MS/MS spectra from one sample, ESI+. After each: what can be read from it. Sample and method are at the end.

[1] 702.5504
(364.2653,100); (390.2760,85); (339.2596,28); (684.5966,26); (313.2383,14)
Composition C39H77NO7P+; not identified further. RT = 3947 s.
Peak formulas, by exact mass: m/z 313.2383 C18H33O4+

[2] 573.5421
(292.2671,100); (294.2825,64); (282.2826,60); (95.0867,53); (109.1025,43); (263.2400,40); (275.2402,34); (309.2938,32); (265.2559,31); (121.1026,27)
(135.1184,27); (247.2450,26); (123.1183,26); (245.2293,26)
C37H69N2O2+; most likely C37H68N2O2 as [M+H]+. No structure assigned. Class: Fatty Acyls. RT = 3938 s.
Ranked candidates for C37H68N2O2 [M+H]+: CCCCCC=CCC=CCCCCCCCC(=O)NCNC(=O)CCCCCCCC=CCCCCCCCC (in silico): 0.21; other: 0.79
Peak formulas, by exact mass: m/z 95.0867 C7H11+; m/z 109.1025 C8H13+; m/z 121.1026 C9H13+; m/z 123.1183 C9H15+; m/z 135.1184 C10H15+; m/z 245.2293 C18H29+; m/z 247.2450 C18H31+; m/z 263.2400 C18H31O+; m/z 265.2559 C18H33O+; m/z 275.2402 C19H31O+; m/z 282.2826 C18H36NO+; m/z 292.2671 C19H34NO+; m/z 294.2825 C19H36NO+; m/z 309.2938 C19H37N2O+

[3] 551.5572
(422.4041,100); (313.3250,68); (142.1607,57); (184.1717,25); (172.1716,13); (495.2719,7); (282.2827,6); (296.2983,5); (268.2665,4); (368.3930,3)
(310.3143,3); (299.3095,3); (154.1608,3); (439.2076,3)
C35H71N2O2+; most likely C35H70N2O2 as [M+H]+. No structure assigned. RT = 3891 s.
Peak formulas, by exact mass: m/z 142.1607 C9H20N+; m/z 172.1716 C10H22NO+; m/z 184.1717 C11H22NO+; m/z 282.2827 C18H36NO+; m/z 296.2983 C19H38NO+; m/z 313.3250 C19H41N2O+; m/z 422.4041 C27H52NO2+

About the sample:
Sample origin: Mus musculus
Instrument: LTQ Orbitrap Velos
Preparation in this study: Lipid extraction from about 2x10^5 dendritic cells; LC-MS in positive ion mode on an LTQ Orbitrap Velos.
Sample metadata: material: dendritic cells; time: 4 h; method: lipidomics, positive mode, LTQ Orbitrap Velos; treatment: West Nile virus wild type (WNV-NY)
Title: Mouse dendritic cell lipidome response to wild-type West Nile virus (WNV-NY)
